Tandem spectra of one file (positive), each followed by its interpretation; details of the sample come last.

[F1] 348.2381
(55.0548, 6) <C4H7+>
(67.0547, 4)
(69.0339, 3)
(79.0545, 2)
(81.0701, 4)
(83.0857, 11) <C6H11+>
(84.9598, 3)
(93.0701, 3)
(95.0857, 3)
(97.1013, 31) <C7H13+>
(107.0856, 9) <C8H11+>
(109.1012, 2)
(125.0962, 55) <C8H13O+>
(126.0996, 2)
(135.0807, 5) <C9H11O+>
(143.1069, 13) <C8H15O2+>
(153.0911, 7) <C9H13O2+ (loss of C8H21NO4)>
(171.1019, 18) <C9H15O3+ (loss of C8H19NO3)>
(189.1123, 100) <C9H17O4+ (loss of C8H17NO2)>
(190.1157, 5)
(225.0437, 9)
(243.0544, 3)
(251.0225, 5)
(269.0333, 10)
(307.0484, 11)
(313.2009, 13) <C17H29O5+ (loss of H2O + NH3)>
(325.0593, 8)
Result: Ion C17H34NO6+, likely [M+NH4]+ of C17H30O6; structure open. Class: Fatty Acyls. Estimated probability 0.99. tR 4.4 min.

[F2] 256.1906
(57.0704, 69) <C4H9+ (loss of C10H17NO3)>
(67.0547, 4)
(71.0859, 3)
(73.0651, 3)
(81.0701, 4)
(89.0598, 2)
(93.0700, 2)
(95.0857, 4)
(99.0805, 2)
(105.0701, 11) <C8H9+ (loss of C6H17NO3)>
(109.1014, 45) <C8H13+ (loss of C6H13NO3)>
(123.1172, 3)
(135.0808, 4)
(135.1017, 7) <C6H15O3+ (loss of C8H11N)>
(137.0963, 45) <C9H13O+ (loss of C5H13NO2)>
(141.1279, 2)
(155.1065, 2)
(159.0675, 2)
(181.0865, 3)
(193.1588, 3)
(199.0970, 3)
(221.1540, 15) <C14H21O2+ (loss of H2O + NH3)>
(235.1094, 3)
(239.1645, 100) <C14H23O3+ (loss of NH3)>
(240.1680, 5)
Result: Composition C14H26NO3+; not identified further. Estimated probability 1.00. tR 4.4 min.

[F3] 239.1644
(57.0704, 100) <C4H9+ (loss of C10H14O3)>
(67.0546, 6) <C5H7+ (loss of C9H16O3)>
(71.0859, 2)
(81.0701, 4)
(89.0600, 2)
(95.0857, 3)
(107.0856, 4) <C8H11+ (loss of C6H12O3)>
(109.1013, 45) <C8H13+ (loss of C6H10O3)>
(123.1168, 3)
(135.0805, 5) <C9H11O+ (loss of C5H12O2)>
(137.0962, 33) <C9H13O+ (loss of C5H10O2)>
(141.1276, 3)
(155.1066, 3)
(165.0914, 2)
(193.1587, 4) <C13H21O+ (loss of CH2O2)>
(221.1539, 10) <C14H21O2+ (loss of H2O)>
(239.1644, 23) <C14H23O3+ precursor>
Result: Composition C14H23O3+; not identified further. Estimated probability 1.00. Possibly an in-source product of F2. tR 4.4 min.

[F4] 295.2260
(67.0547, 14) <C5H7+>
(69.0703, 31) <C5H9+>
(81.0702, 32) <C6H9+>
(83.0858, 16) <C6H11+>
(85.0650, 14) <C5H9O+>
(93.0701, 27) <C7H9+>
(95.0857, 48) <C7H11+>
(99.0442, 18) <C5H7O2+ (loss of C13H24O)>
(99.0806, 19) <C6H11O+ (loss of C12H20O2)>
(107.0493, 22) <C7H7O+ (loss of C11H24O2)>
(107.0856, 34) <C8H11+ (loss of C10H20O3)>
(109.0650, 11) <C7H9O+ (loss of C11H22O2)>
(109.1014, 25) <C8H13+ (loss of C10H18O3)>
(119.0857, 15) <C9H11+ (loss of C9H20O3)>
(121.1013, 57)
(123.0805, 27) <C8H11O+ (loss of C10H20O2)>
(125.0962, 30) <C8H13O+ (loss of C10H18O2)>
(133.1013, 14) <C10H13+ (loss of C8H18O3)>
(135.1170, 25) <C10H15+ (loss of C8H16O3)>
(137.0963, 13) <C9H13O+ (loss of C9H18O2)>
(137.1327, 13) <C10H17+ (loss of C8H14O3)>
(139.1119, 13) <C9H15O+ (loss of C9H16O2)>
(149.1326, 29) <C11H17+ (loss of C7H14O3)>
(171.1382, 100) <C10H19O2+ (loss of C8H12O)>
(172.1414, 21)
(177.1640, 71) <C13H21+ (loss of C5H10O3)>
(277.2155, 22) <C18H29O2+ (loss of H2O)>
(295.2264, 15) <C18H31O3+ precursor>
Result: Ion C18H31O3+, likely [M+H]+ of C18H30O3; structure open. Estimated probability 0.90. tR 4.5 min.

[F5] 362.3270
(57.0704, 3)
(70.0655, 5) <C4H8N+>
(71.0859, 1)
(88.0759, 12) <C4H10NO+>
(102.0915, 10) <C5H12NO+>
(256.2635, 74) <C16H34NO+ (loss of C4H10O3)>
(257.2669, 4)
(300.2893, 6) <C18H38NO2+ (loss of C2H6O2)>
(344.3163, 7) <C20H42NO3+ (loss of H2O)>
(362.3271, 100) <C20H44NO4+ precursor>
Result: Ion C20H44NO4+, likely [M+H]+ of C20H43NO4; structure open. Estimated probability 0.98. tR 4.5 min.
Chance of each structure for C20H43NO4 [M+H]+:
- CCCCCCCCCCCCN(CCO)CCOCCOCCO (in silico) (0.15)
- CCCCCCCCCCCCN(CCOCCO)CCOCCO (0.06)
- something else (0.79)

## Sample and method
Sample origin: Homo sapiens
MS platform: Q Exactive
Preparation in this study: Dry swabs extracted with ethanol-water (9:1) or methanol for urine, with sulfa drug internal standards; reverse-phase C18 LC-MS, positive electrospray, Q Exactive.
Method: C18 positive ESI, Q Exactive
Material: vagina
Extract: ethanol-water (9:1)
Clinical group: healthy
Study: Amerindians UrbanizationGradient
